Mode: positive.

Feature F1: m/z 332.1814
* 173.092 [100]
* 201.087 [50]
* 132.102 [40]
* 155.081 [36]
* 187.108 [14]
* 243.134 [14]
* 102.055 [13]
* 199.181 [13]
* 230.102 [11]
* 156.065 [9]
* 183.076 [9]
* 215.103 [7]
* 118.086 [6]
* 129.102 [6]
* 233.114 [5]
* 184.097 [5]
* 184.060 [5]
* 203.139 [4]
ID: C14H26N3O6+; most likely C14H25N3O6 as [M+H]+. No structure assigned. RT = 70 s.
Peak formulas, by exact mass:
m/z 102.055 C4H8NO2+
m/z 118.086 C5H12NO2+
m/z 129.102 C6H13N2O+
m/z 132.102 C6H14NO2+
m/z 155.081 C7H11N2O2+ (loss of C7H15NO4)
m/z 156.065 C7H10NO3+ (loss of C7H16N2O3)
m/z 173.092 C7H13N2O3+ (loss of C7H13NO3)
m/z 183.076 C8H11N2O3+ (loss of C6H15NO3)
m/z 184.060 C8H10NO4+ (loss of C6H16N2O2)
m/z 184.097 C9H14NO3+ (loss of C5H12N2O3)
m/z 187.108 C8H15N2O3+ (loss of C6H11NO3)
m/z 199.181 C11H23N2O+ (loss of C3H3NO5)
m/z 201.087 C8H13N2O4+ (loss of C6H13NO2)
m/z 203.139 C9H19N2O3+ (loss of C5H7NO3)
m/z 215.103 C9H15N2O4+ (loss of C5H11NO2)
m/z 230.102 C10H16NO5+ (loss of C4H10N2O)
m/z 233.114 C9H17N2O5+ (loss of C5H9NO)
m/z 243.134 C11H19N2O4+ (loss of C3H7NO2)

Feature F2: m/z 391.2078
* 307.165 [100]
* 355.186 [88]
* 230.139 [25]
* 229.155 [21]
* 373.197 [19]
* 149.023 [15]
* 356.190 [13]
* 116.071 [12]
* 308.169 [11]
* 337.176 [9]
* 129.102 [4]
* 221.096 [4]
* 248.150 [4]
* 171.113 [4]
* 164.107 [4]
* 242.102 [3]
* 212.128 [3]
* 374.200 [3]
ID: Tentative composition C17H31N2O8+. RT = 89 s.
Peak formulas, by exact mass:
m/z 116.071 C5H10NO2+
m/z 129.102 C6H13N2O+
m/z 149.023 C8H5O3+
m/z 229.155 C11H21N2O3+ (loss of C6H10O5)
m/z 230.139 C11H20NO4+ (loss of C6H11NO4)
m/z 307.165 C16H23N2O4+ (loss of CH8O4)
m/z 337.176 C17H25N2O5+ (loss of 3 H2O)
m/z 355.186 C17H27N2O6+ (loss of 2 H2O)
m/z 373.197 C17H29N2O7+ (loss of H2O)

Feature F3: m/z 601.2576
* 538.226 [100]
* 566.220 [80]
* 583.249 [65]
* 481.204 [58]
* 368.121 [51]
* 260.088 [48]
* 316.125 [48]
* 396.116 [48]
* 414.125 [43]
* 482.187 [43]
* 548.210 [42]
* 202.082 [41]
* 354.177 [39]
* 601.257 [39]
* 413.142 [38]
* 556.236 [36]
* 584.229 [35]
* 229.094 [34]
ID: C23H37N8O11+; most likely C23H36N8O11 as [M+H]+. No structure assigned. RT = 100 s.
Peak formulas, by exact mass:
m/z 202.082 C7H12N3O4+
m/z 260.088 C9H14N3O6+
m/z 354.177 C15H24N5O5+
m/z 368.121 C14H18N5O7+
m/z 396.116 C15H18N5O8+
m/z 413.142 C15H21N6O8+ (loss of C8H16N2O3)
m/z 414.125 C15H20N5O9+ (loss of C8H17N3O2)
m/z 481.204 C20H29N6O8+ (loss of C3H8N2O3)
m/z 482.187 C20H28N5O9+ (loss of C3H9N3O2)
m/z 538.226 C22H32N7O9+ (loss of CH5NO2)
m/z 548.210 C23H30N7O9+ (loss of 2 H2O + NH3)
m/z 556.236 C22H34N7O10+ (loss of CH3NO)
m/z 566.220 C23H32N7O10+ (loss of H2O + NH3)
m/z 583.249 C23H35N8O10+ (loss of H2O)
m/z 601.257 C23H37N8O11+ precursor

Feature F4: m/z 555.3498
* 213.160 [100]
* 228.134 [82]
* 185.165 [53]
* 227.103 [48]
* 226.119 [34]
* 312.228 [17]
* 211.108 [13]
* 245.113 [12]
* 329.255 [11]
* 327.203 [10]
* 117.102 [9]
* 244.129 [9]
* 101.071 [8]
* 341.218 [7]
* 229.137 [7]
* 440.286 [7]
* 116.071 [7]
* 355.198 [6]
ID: C26H47N6O7+; most likely C26H46N6O7 as [M+H]+. No structure assigned. RT = 137 s.
Peak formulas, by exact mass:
m/z 101.071 C4H9N2O+
m/z 116.071 C5H10NO2+
m/z 117.102 C5H13N2O+
m/z 185.165 C10H21N2O+
m/z 211.108 C10H15N2O3+
m/z 213.160 C11H21N2O2+
m/z 226.119 C10H16N3O3+
m/z 227.103 C10H15N2O4+
m/z 228.134 C10H18N3O3+
m/z 244.129 C10H18N3O4+
m/z 245.113 C10H17N2O5+
m/z 312.228 C16H30N3O3+
m/z 327.203 C15H27N4O4+
m/z 329.255 C16H33N4O3+
m/z 341.218 C16H29N4O4+
m/z 355.198 C16H27N4O5+
m/z 440.286 C21H38N5O5+ (loss of C5H9NO2)

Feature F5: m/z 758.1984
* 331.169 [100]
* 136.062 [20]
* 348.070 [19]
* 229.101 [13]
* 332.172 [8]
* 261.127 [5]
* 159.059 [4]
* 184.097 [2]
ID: The ion is C25H42N7O14P2S+. Likely class: Fatty Acyls. RT = 148 s.
Peak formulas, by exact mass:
m/z 136.062 C5H6N5+
m/z 159.059 C6H11N2OS+

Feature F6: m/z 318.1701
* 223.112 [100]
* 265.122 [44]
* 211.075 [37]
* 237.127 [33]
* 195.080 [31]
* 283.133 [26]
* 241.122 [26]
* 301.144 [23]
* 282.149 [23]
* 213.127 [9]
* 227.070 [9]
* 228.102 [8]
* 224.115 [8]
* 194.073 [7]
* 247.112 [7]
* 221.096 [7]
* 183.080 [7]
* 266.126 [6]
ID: Tentative composition C18H24NO4+. RT = 226 s.
Peak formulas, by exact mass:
m/z 183.080 C13H11O+ (loss of C5H13NO3)
m/z 213.127 C15H17O+ (loss of C3H7NO3)
m/z 221.096 C16H13O+ (loss of C2H11NO3)
m/z 223.112 C16H15O+ (loss of C2H9NO3)
m/z 228.102 C14H14NO2+ (loss of C4H10O2)
m/z 237.127 C17H17O+ (loss of CH7NO3)
m/z 241.122 C16H17O2+ (loss of C2H7NO2)
m/z 247.112 C18H15O+ (loss of H9NO3)
m/z 265.122 C18H17O2+ (loss of 2 H2O + NH3)
m/z 282.149 C18H20NO2+ (loss of 2 H2O)
m/z 283.133 C18H19O3+ (loss of H2O + NH3)
m/z 301.144 C18H21O4+ (loss of NH3)

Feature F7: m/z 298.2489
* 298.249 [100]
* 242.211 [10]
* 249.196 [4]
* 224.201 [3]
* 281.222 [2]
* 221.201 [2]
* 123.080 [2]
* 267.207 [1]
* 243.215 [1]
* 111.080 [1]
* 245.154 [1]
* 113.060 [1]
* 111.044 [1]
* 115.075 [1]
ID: C16H32N3O2+; most likely C16H31N3O2 as [M+H]+. No structure assigned. RT = 279 s.
Peak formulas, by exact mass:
m/z 111.044 C6H7O2+ (loss of C10H25N3)
m/z 111.080 C7H11O+ (loss of C9H21N3O)
m/z 113.060 C6H9O2+ (loss of C10H23N3)
m/z 115.075 C6H11O2+ (loss of C10H21N3)
m/z 123.080 C8H11O+ (loss of C8H21N3O)
m/z 221.201 C14H25N2+ (loss of C2H7NO2)
m/z 224.201 C14H26NO+ (loss of C2H6N2O)
m/z 242.211 C14H28NO2+ (loss of C2H4N2)
m/z 249.196 C15H25N2O+ (loss of CH7NO)
m/z 267.207 C15H27N2O2+ (loss of CH5N)
m/z 281.222 C16H29N2O2+ (loss of NH3)
m/z 298.249 C16H32N3O2+ precursor

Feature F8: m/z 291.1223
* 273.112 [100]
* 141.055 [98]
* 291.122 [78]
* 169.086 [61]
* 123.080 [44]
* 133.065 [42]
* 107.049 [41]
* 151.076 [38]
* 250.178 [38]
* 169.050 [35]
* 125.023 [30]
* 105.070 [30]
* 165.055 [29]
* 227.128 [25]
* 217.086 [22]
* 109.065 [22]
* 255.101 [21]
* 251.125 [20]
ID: The ion is C16H19O5+. RT = 321 s.
Peak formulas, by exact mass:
m/z 105.070 C8H9+ (loss of C8H10O5)
m/z 107.049 C7H7O+ (loss of C9H12O4)
m/z 109.065 C7H9O+ (loss of C9H10O4)
m/z 123.080 C8H11O+ (loss of C8H8O4)
m/z 125.023 C6H5O3+ (loss of C10H14O2)
m/z 133.065 C9H9O+ (loss of C7H10O4)
m/z 141.055 C7H9O3+ (loss of C9H10O2)
m/z 151.076 C9H11O2+ (loss of C7H8O3)
m/z 165.055 C9H9O3+ (loss of C7H10O2)
m/z 169.050 C8H9O4+ (loss of C8H10O)
m/z 169.086 C9H13O3+ (loss of C7H6O2)
m/z 217.086 C13H13O3+ (loss of C3H6O2)
m/z 255.101 C16H15O3+ (loss of 2 H2O)
m/z 273.112 C16H17O4+ (loss of H2O)
m/z 291.122 C16H19O5+ precursor

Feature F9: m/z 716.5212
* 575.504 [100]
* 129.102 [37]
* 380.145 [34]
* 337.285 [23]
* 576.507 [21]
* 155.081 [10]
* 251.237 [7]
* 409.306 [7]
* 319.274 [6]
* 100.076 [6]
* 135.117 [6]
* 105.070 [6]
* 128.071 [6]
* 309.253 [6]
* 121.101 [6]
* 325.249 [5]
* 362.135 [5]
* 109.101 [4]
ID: phosphatidylethanolamine; PE 34:2; C39H74NO8P; [M+H]+. RT = 450 s.
Peak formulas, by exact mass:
m/z 100.076 C5H10NO+
m/z 105.070 C8H9+
m/z 109.101 C8H13+
m/z 121.101 C9H13+
m/z 128.071 C6H10NO2+
m/z 135.117 C10H15+
m/z 251.237 C17H31O+
m/z 575.504 C37H67O4+ (loss of C2H8NO4P)

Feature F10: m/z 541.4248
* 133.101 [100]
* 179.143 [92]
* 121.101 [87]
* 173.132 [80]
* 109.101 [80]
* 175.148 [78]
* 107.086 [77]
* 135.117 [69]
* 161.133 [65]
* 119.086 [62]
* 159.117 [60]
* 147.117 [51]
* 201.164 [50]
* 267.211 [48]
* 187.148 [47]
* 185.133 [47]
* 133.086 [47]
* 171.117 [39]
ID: Tentative composition C35H57O4+. RT = 493 s.
Peak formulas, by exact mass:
m/z 107.086 C8H11+
m/z 109.101 C8H13+
m/z 119.086 C9H11+
m/z 121.101 C9H13+
m/z 133.101 C10H13+
m/z 135.117 C10H15+
m/z 147.117 C11H15+
m/z 159.117 C12H15+
m/z 161.133 C12H17+
m/z 171.117 C13H15+
m/z 173.132 C13H17+
m/z 175.148 C13H19+
m/z 179.143 C12H19O+
m/z 185.133 C14H17+
m/z 187.148 C14H19+
m/z 201.164 C15H21+
m/z 267.211 C20H27+

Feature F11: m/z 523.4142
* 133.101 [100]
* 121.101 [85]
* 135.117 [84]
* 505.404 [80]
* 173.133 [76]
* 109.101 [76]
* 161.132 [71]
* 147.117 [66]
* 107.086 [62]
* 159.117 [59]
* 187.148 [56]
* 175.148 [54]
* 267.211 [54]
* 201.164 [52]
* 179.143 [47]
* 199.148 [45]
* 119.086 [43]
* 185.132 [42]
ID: The ion is C35H55O3+. RT = 493 s.
Peak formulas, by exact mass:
m/z 107.086 C8H11+
m/z 109.101 C8H13+
m/z 119.086 C9H11+
m/z 121.101 C9H13+
m/z 133.101 C10H13+
m/z 135.117 C10H15+
m/z 147.117 C11H15+
m/z 159.117 C12H15+
m/z 161.132 C12H17+
m/z 173.133 C13H17+
m/z 175.148 C13H19+
m/z 179.143 C12H19O+
m/z 185.132 C14H17+
m/z 187.148 C14H19+
m/z 199.148 C15H19+
m/z 201.164 C15H21+
m/z 267.211 C20H27+
m/z 505.404 C35H53O2+ (loss of H2O)

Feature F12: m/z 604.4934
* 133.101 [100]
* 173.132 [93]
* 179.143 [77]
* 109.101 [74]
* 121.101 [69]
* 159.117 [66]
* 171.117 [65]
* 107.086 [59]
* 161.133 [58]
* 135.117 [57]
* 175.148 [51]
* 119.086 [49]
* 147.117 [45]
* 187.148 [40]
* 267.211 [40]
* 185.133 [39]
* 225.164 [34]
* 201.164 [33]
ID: Tentative composition C37H66NO5+. RT = 493 s.
Peak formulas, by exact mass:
m/z 107.086 C8H11+
m/z 109.101 C8H13+
m/z 119.086 C9H11+
m/z 121.101 C9H13+
m/z 133.101 C10H13+
m/z 135.117 C10H15+
m/z 147.117 C11H15+
m/z 159.117 C12H15+
m/z 161.133 C12H17+
m/z 171.117 C13H15+
m/z 173.132 C13H17+
m/z 175.148 C13H19+
m/z 179.143 C12H19O+
m/z 185.133 C14H17+
m/z 187.148 C14H19+
m/z 201.164 C15H21+
m/z 225.164 C17H21+
m/z 267.211 C20H27+

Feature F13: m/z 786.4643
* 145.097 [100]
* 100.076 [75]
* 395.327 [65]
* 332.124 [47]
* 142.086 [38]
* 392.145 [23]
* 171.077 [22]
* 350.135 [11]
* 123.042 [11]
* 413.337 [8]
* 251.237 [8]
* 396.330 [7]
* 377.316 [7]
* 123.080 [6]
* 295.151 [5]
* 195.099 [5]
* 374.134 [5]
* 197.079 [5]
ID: C41H64N5O10+; most likely C41H63N5O10 as [M+H]+. No structure assigned. Likely class: Carboxylic acids and derivatives. RT = 494 s.
Peak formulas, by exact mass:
m/z 100.076 C5H10NO+
m/z 123.042 C5H5N3O+•
m/z 123.080 C8H11O+
m/z 142.086 C7H12NO2+
m/z 145.097 C6H13N2O2+
m/z 171.077 C7H11N2O3+
m/z 251.237 C17H31O+
m/z 295.151 C11H23N2O7+
m/z 332.124 C16H18N3O5+
m/z 350.135 C16H20N3O6+
m/z 374.134 C18H20N3O6+
m/z 377.316 C23H41N2O2+
m/z 392.145 C18H22N3O7+
m/z 395.327 C23H43N2O3+
m/z 413.337 C23H45N2O4+
Ranked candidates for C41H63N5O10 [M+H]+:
0.44 Nocardimicin D, CCCCCCCCCCCCCC(OC(=O)C(CCCCN(O)C(C)=O)NC(=O)c1coc(-c2ccccc2O)n1)C(C)C(=O)NC1CCCCN(O)C1=O
0.56 none of these

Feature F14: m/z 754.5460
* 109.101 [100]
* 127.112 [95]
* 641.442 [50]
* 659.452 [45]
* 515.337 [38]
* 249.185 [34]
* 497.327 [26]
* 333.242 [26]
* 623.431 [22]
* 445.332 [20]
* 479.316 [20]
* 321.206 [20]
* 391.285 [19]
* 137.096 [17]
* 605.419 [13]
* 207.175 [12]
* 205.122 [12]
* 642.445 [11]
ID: C42H76NO10+; most likely C42H72O10 as [M+NH4]+. No structure assigned. RT = 507 s.
Peak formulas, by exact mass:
m/z 109.101 C8H13+
m/z 127.112 C8H15O+
m/z 137.096 C9H13O+
m/z 205.122 C13H17O2+
m/z 207.175 C14H23O+
m/z 249.185 C16H25O2+
m/z 321.206 C19H29O4+
m/z 333.242 C21H33O3+
m/z 391.285 C24H39O4+
m/z 445.332 C28H45O4+
m/z 623.431 C39H59O6+ (loss of C3H17NO4)
m/z 641.442 C39H61O7+ (loss of C3H15NO3)
m/z 659.452 C39H63O8+ (loss of C3H13NO2)

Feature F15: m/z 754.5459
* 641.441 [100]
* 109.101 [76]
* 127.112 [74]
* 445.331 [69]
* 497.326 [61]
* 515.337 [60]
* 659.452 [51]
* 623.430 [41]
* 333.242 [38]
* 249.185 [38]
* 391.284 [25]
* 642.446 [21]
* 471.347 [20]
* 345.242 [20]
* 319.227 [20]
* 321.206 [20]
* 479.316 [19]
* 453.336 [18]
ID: C42H76NO10+; most likely C42H72O10 as [M+NH4]+. No structure assigned. RT = 554 s.
Peak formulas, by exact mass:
m/z 109.101 C8H13+
m/z 127.112 C8H15O+
m/z 249.185 C16H25O2+
m/z 319.227 C20H31O3+
m/z 321.206 C19H29O4+
m/z 333.242 C21H33O3+
m/z 345.242 C22H33O3+
m/z 391.284 C24H39O4+
m/z 445.331 C28H45O4+
m/z 623.430 C39H59O6+ (loss of C3H17NO4)
m/z 641.441 C39H61O7+ (loss of C3H15NO3)
m/z 659.452 C39H63O8+ (loss of C3H13NO2)

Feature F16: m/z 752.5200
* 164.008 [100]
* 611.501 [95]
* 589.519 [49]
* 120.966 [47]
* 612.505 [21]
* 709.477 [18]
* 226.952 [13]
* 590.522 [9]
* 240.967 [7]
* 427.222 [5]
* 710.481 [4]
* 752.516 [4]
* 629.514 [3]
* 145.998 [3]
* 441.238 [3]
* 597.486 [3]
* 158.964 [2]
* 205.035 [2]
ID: C40H76NNaO8P+; most likely C40H76NO8P as [M+Na]+. No structure assigned. RT = 646 s.
Peak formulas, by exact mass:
m/z 164.008 C2H8NNaO4P+
m/z 427.222 C20H37NaO6P+
m/z 589.519 C38H69O4+ (loss of C2H7NNaO4P)
m/z 709.477 C38H71NaO8P+ (loss of C2H5N)
m/z 752.516 C40H76NNaO8P+ precursor

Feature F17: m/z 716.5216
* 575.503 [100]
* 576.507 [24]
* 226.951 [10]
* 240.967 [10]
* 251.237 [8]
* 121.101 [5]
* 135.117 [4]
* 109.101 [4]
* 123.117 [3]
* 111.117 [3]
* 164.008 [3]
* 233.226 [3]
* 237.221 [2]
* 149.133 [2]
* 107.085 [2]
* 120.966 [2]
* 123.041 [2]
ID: Level 3: PE 34:2 | C39H74NO8P | [M+H]+. RT = 648 s.
Peak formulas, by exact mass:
m/z 121.101 C9H13+
m/z 135.117 C10H15+
m/z 251.237 C17H31O+
m/z 575.503 C37H67O4+ (loss of C2H8NO4P)

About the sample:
Instrument: Q Exactive
Preparation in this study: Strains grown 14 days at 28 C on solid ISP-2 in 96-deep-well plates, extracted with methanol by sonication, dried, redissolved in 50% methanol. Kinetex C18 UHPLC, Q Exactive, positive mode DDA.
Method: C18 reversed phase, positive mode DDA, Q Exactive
Run type: pooled QC
Project: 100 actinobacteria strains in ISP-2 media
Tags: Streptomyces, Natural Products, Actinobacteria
